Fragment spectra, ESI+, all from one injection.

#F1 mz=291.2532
83.0862 4 C6H11+
85.1018 58 C6H13+
89.0603 100
99.1172 3
107.0706 8 C4H11O3+
133.0860 16
151.0965 28 C6H15O4+
255.2102 1
273.2209 2
274.1750 3
Identity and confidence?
Likely formula C16H34O4 ([M+H]+, ion C16H35O4+). RT 2.0 min.
Possible structures for C16H34O4 [M+H]+ (probability): 2-[2-(2-decoxyethoxy)ethoxy]ethanol, CCCCCCCCCCOCCOCCOCCO: 0.30 | 2-[2-[2-(8-methylnonoxy)ethoxy]ethoxy]ethanol, CC(C)CCCCCCCOCCOCCOCCO: 0.16 | 2-[2-[2-(7-methylnonoxy)ethoxy]ethoxy]ethanol, CCC(C)CCCCCCOCCOCCOCCO: 0.06 | 2-[2-[2-(3-methylnonoxy)ethoxy]ethoxy]ethanol, CCCCCCC(C)CCOCCOCCOCCO: 0.06 | something else: 0.42

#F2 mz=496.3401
86.0971 12 C5H12N+
92.1097 1
104.1074 57 C5H14NO+
125.0003 5 C2H6O4P+
184.0733 100 C5H15NO4P+
313.2732 3
478.3288 7
496.3378 10 precursor
What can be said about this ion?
Lipid: LPC 16:0 (C24H50NO7P, [M+H]+). RT 2.1 min.

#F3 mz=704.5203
85.1019 2
86.0971 5 C5H12N+
86.1114 1
89.0603 12
92.1060 4
92.1113 2
117.0910 1
125.0001 3
128.1003 1
133.0861 8
184.0733 100 C5H15NO4P+
271.9024 1
283.0062 1
369.0655 1
535.7131 1
Best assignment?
Level 3: PC 30:1 | C38H74NO8P | [M+H]+. RT 2.1 min.

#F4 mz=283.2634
81.0705 73 C6H9+
83.0862 100 C6H11+
85.1018 56 C6H13+
93.0704 43 C7H9+
95.0860 82 C7H11+
97.0653 48 C6H9O+
97.1017 98 C7H13+
107.0859 55 C8H11+
109.1015 52 C8H13+
111.0808 32 C7H11O+
111.1171 40 C8H15+
114.9615 39
121.1013 78 C9H13+
123.1169 29 C9H15+
125.0961 38 C8H13O+
135.1168 87 C10H15+
139.1117 40 C9H15O+
149.1324 68 C11H17+
153.1272 33 C10H17O+
163.1479 49
177.1637 32
247.2418 61
Best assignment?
Ion formula C18H35O2+; adduct and structure open. RT 2.2 min.

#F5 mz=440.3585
83.0862 6 C6H11+
85.1018 38 C6H13+
87.0445 3
89.0603 100 C4H9O2+
90.9772 4
92.1096 1
97.1017 2
99.1173 4
107.0705 2
117.0912 3
133.0859 63 C6H13O3+
141.1639 5 C10H21+
151.0961 1
158.9640 2
177.1121 16 C8H17O4+
185.1897 1
195.1231 3
221.1383 1
229.2160 3
239.1478 3
283.1741 12
423.3315 7
Identity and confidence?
Likely formula C22H46O7 ([M+NH4]+, ion C22H50NO7+). RT 2.2 min.
Possible structures for C22H46O7 [M+NH4]+ (probability): CCCCCCCCCCOCCOCCOCCOCCOCCOCCO: 0.45 | CC(C)CCCCCCCOCCOCCOCCOCCOCCOCCO: 0.06 | something else: 0.49

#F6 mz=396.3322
83.0863 7 C6H11+
85.1018 44 C6H13+
89.0603 100 C4H9O2+
92.1083 2
99.1171 5 C7H15+
107.0708 4 C4H11O3+
107.0859 2
117.0912 1
133.0860 64 C6H13O3+
141.1637 6 C10H21+
151.0965 6 C6H15O4+
177.1122 12 C8H17O4+
185.1909 1
195.1229 5 C8H19O5+
229.2157 1
239.1487 25
379.3052 11
Annotation?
Likely formula C20H42O6 ([M+NH4]+, ion C20H46NO6+). RT 2.2 min.
Possible structures for C20H42O6 [M+NH4]+ (probability): 2-[2-[2-[2-(2-decoxyethoxy)ethoxy]ethoxy]ethoxy]ethanol, CCCCCCCCCCOCCOCCOCCOCCOCCO: 0.52 | CCCCC(C)CCCCOCCOCCOCCOCCOCCO: 0.06 | CCCCCCC(C)CCOCCOCCOCCOCCOCCO: 0.05 | CC(C)CCCCCCCOCCOCCOCCOCCOCCO: 0.04 | CCCCCC(C)CCCOCCOCCOCCOCCOCCO: 0.04 | something else: 0.29

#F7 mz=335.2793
83.0862 7 C6H11+
85.1018 45 C6H13+
87.0449 1
89.0602 100
99.1173 4
107.0705 7 C4H11O3+
133.0858 41
149.0231 5
151.0962 6 C6H15O4+
177.1117 6
195.1223 17
294.2412 3
335.2814 2 precursor
Identity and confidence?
Likely formula C18H38O5 ([M+H]+, ion C18H39O5+). Likely class: Organooxygen compounds. RT 2.2 min.
Possible structures for C18H38O5 [M+H]+ (probability): 2-[2-[2-(2-decoxyethoxy)ethoxy]ethoxy]ethanol, CCCCCCCCCCOCCOCCOCCOCCO: 0.30 | 2-[2-[2-[2-(3-methylnonoxy)ethoxy]ethoxy]ethoxy]ethanol, CCCCCCC(C)CCOCCOCCOCCOCCO: 0.07 | 2-[2-[2-[2-(8-methylnonoxy)ethoxy]ethoxy]ethoxy]ethanol, CC(C)CCCCCCCOCCOCCOCCOCCO: 0.06 | 2-[2-[2-[2-(7-methylnonoxy)ethoxy]ethoxy]ethoxy]ethanol, CCC(C)CCCCCCOCCOCCOCCOCCO: 0.03 | something else: 0.54

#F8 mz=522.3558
86.0970 13 C5H12N+
92.1093 3
104.1074 51 C5H14NO+
124.9999 4 C2H6O4P+
184.0732 100 C5H15NO4P+
198.0889 7 C6H17NO4P+
339.2890 3
504.3464 6 C26H51NO6P+ (loss of H2O)
522.3577 7 precursor
Identity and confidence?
LPC 18:1, C26H52NO7P, [M+H]+; lysophosphatidylcholine by its class-specific fragments. RT 2.2 min.

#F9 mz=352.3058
80.9486 2
83.0862 6 C6H11+
85.1019 50 C6H13+
87.0448 2
89.0603 100
90.9773 4
92.1084 3
97.1016 1
99.1173 6 C7H15+
107.0708 8 C4H11O3+
133.0859 58
141.1638 4
151.0966 8 C6H15O4+
177.1120 13
195.1226 49 C8H19O5+
229.2152 2
335.2786 23
Which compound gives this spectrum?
Likely formula C18H38O5 ([M+NH4]+, ion C18H42NO5+). Likely class: Organooxygen compounds. RT 2.3 min.
Possible structures for C18H38O5 [M+NH4]+ (probability): 2-[2-[2-(2-decoxyethoxy)ethoxy]ethoxy]ethanol, CCCCCCCCCCOCCOCCOCCOCCO: 0.20 | 2-[2-[2-[2-(8-methylnonoxy)ethoxy]ethoxy]ethoxy]ethanol, CC(C)CCCCCCCOCCOCCOCCOCCO: 0.05 | something else: 0.75

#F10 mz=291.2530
83.0862 3
85.1019 60 C6H13+
89.0604 100
89.0819 1
99.1173 2
107.0708 6 C4H11O3+
133.0860 15
151.0965 22 C6H15O4+
Which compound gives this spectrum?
Likely formula C16H34O4 ([M+H]+, ion C16H35O4+). RT 2.3 min.
Possible structures for C16H34O4 [M+H]+ (probability): 2-[2-(2-decoxyethoxy)ethoxy]ethanol, CCCCCCCCCCOCCOCCOCCO: 0.30 | 2-[2-[2-(8-methylnonoxy)ethoxy]ethoxy]ethanol, CC(C)CCCCCCCOCCOCCOCCO: 0.16 | 2-[2-[2-(7-methylnonoxy)ethoxy]ethoxy]ethanol, CCC(C)CCCCCCOCCOCCOCCO: 0.06 | 2-[2-[2-(3-methylnonoxy)ethoxy]ethoxy]ethanol, CCCCCCC(C)CCOCCOCCOCCO: 0.06 | something else: 0.42

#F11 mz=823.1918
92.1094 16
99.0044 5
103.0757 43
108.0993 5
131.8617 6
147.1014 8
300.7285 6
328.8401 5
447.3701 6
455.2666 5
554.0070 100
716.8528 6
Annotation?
Unassigned. RT 2.3 min.

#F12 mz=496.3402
86.0970 13 C5H12N+
89.0604 2
92.1083 2
104.1074 42 C5H14NO+
124.9996 4
184.0733 100 C5H15NO4P+
313.2729 4
478.3272 5
479.0921 3
496.3372 6 precursor
What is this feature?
[M+H]+ of LPC 16:0, C24H50NO7P (rule-based lipid annotation). RT 2.4 min.

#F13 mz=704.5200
85.1018 4 C6H13+
86.0971 8 C5H12N+
89.0602 11
92.1092 2
99.9801 1
104.8982 1
125.0000 6 C2H6O4P+
133.0860 8
184.0733 100 C5H15NO4P+
286.7937 1
Identity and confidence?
PC 30:1, C38H74NO8P, [M+H]+; phosphatidylcholine by its class-specific fragments. RT 2.4 min.

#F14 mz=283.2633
81.0706 75 C6H9+
83.0862 100 C6H11+
85.1019 61 C6H13+
93.0704 37 C7H9+
95.0861 77 C7H11+
97.0653 36 C6H9O+
97.1017 89 C7H13+
107.0859 50 C8H11+
109.1015 52 C8H13+
111.0808 32 C7H11O+
111.1172 34 C8H15+
114.9616 35
121.1014 74 C9H13+
123.1171 23 C9H15+
125.0963 40 C8H13O+
135.1168 86 C10H15+
139.1117 41 C9H15O+
149.1325 71 C11H17+
153.1273 29 C10H17O+
163.1481 49
177.1637 32
247.2419 57
Annotation?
Ion formula C18H35O2+; adduct and structure open. RT 2.5 min.

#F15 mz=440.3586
83.0861 7 C6H11+
85.1018 45 C6H13+
87.0445 3
89.0603 100 C4H9O2+
90.9773 5
92.1080 2
97.1017 1
99.1172 3
107.0704 3
117.0911 3
133.0860 66 C6H13O3+
141.1638 7 C10H21+
177.1120 18 C8H17O4+
185.1902 3
195.1221 4
221.1371 1
229.2155 4
239.1484 3
283.1746 13
423.3301 8
Best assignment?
Likely formula C22H46O7 ([M+NH4]+, ion C22H50NO7+). RT 2.5 min.
Possible structures for C22H46O7 [M+NH4]+ (probability): CCCCCCCCCCOCCOCCOCCOCCOCCOCCO: 0.45 | CC(C)CCCCCCCOCCOCCOCCOCCOCCOCCO: 0.06 | something else: 0.49

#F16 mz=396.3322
83.0863 9 C6H11+
85.1018 42 C6H13+
89.0603 100 C4H9O2+
99.1173 4
107.0705 4 C4H11O3+
117.0913 1
133.0859 73 C6H13O3+
141.1639 6 C10H21+
151.0966 6 C6H15O4+
177.1121 13 C8H17O4+
185.1897 3
195.1228 4 C8H19O5+
229.2160 4
239.1488 29 C10H23O6+
335.2780 1
379.3049 12
Which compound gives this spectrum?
Likely formula C20H42O6 ([M+NH4]+, ion C20H46NO6+). Likely class: Organooxygen compounds. RT 2.5 min.
Possible structures for C20H42O6 [M+NH4]+ (probability): 2-[2-[2-[2-(2-decoxyethoxy)ethoxy]ethoxy]ethoxy]ethanol, CCCCCCCCCCOCCOCCOCCOCCOCCO: 0.52 | CCCCC(C)CCCCOCCOCCOCCOCCOCCO: 0.06 | CCCCCCC(C)CCOCCOCCOCCOCCOCCO: 0.05 | CC(C)CCCCCCCOCCOCCOCCOCCOCCO: 0.04 | CCCCCC(C)CCCOCCOCCOCCOCCOCCO: 0.04 | something else: 0.29

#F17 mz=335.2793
83.0860 6 C6H11+
85.1018 51 C6H13+
89.0603 100
90.9772 1
92.1077 1
97.1017 1
99.1171 3
107.0705 7 C4H11O3+
133.0858 38
149.0231 5
151.0964 6 C6H15O4+
177.1124 7
195.1227 17 C8H19O5+
294.2404 3
What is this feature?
Likely formula C18H38O5 ([M+H]+, ion C18H39O5+). Likely class: Organooxygen compounds. RT 2.5 min.
Possible structures for C18H38O5 [M+H]+ (probability): 2-[2-[2-(2-decoxyethoxy)ethoxy]ethoxy]ethanol, CCCCCCCCCCOCCOCCOCCOCCO: 0.30 | 2-[2-[2-[2-(3-methylnonoxy)ethoxy]ethoxy]ethoxy]ethanol, CCCCCCC(C)CCOCCOCCOCCOCCO: 0.07 | 2-[2-[2-[2-(8-methylnonoxy)ethoxy]ethoxy]ethoxy]ethanol, CC(C)CCCCCCCOCCOCCOCCOCCO: 0.06 | 2-[2-[2-[2-(7-methylnonoxy)ethoxy]ethoxy]ethoxy]ethanol, CCC(C)CCCCCCOCCOCCOCCOCCO: 0.03 | something else: 0.54

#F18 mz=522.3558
86.0970 11 C5H12N+
92.1062 3
104.1074 34 C5H14NO+
125.0001 4 C2H6O4P+
184.0733 100 C5H15NO4P+
198.0889 3
339.2879 1
504.3431 4
522.3518 5 precursor
What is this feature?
Lipid: LPC 18:1 (C26H52NO7P, [M+H]+). RT 2.5 min.

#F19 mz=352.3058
80.9486 4
83.0863 8 C6H11+
85.1019 46 C6H13+
87.0448 1
89.0603 100
90.9771 4
99.1175 4 C7H15+
107.0708 9 C4H11O3+
133.0860 54
141.1636 3
151.0965 8 C6H15O4+
177.1120 12
195.1227 50 C8H19O5+
229.2160 2
335.2792 19
Identity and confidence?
Likely formula C18H38O5 ([M+NH4]+, ion C18H42NO5+). RT 2.6 min.
Possible structures for C18H38O5 [M+NH4]+ (probability): 2-[2-[2-(2-decoxyethoxy)ethoxy]ethoxy]ethanol, CCCCCCCCCCOCCOCCOCCOCCO: 0.20 | 2-[2-[2-[2-(8-methylnonoxy)ethoxy]ethoxy]ethoxy]ethanol, CC(C)CCCCCCCOCCOCCOCCOCCO: 0.05 | something else: 0.75

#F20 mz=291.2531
83.0863 4
85.1018 59 C6H13+
89.0603 100
99.1174 3
107.0708 6 C4H11O3+
133.0860 17
151.0964 25 C6H15O4+
Which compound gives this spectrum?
Likely formula C16H34O4 ([M+H]+, ion C16H35O4+). Likely class: Organooxygen compounds. RT 2.6 min.
Possible structures for C16H34O4 [M+H]+ (probability): 2-[2-(2-decoxyethoxy)ethoxy]ethanol, CCCCCCCCCCOCCOCCOCCO: 0.30 | 2-[2-[2-(8-methylnonoxy)ethoxy]ethoxy]ethanol, CC(C)CCCCCCCOCCOCCOCCO: 0.16 | 2-[2-[2-(7-methylnonoxy)ethoxy]ethoxy]ethanol, CCC(C)CCCCCCOCCOCCOCCO: 0.06 | 2-[2-[2-(3-methylnonoxy)ethoxy]ethoxy]ethanol, CCCCCCC(C)CCOCCOCCOCCO: 0.06 | something else: 0.42

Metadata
Organism: Homo sapiens
Acquired on: Exactive (Thermo Scientific)
Study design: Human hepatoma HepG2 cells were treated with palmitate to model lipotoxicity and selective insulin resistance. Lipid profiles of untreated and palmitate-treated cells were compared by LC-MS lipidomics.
Material: hepatoma cells
Treatment: untreated control
Strain: HepG2
Extract: chloroform/methanol
Data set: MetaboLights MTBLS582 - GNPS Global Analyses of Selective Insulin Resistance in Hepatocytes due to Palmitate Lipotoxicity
Keywords: Homo sapiens
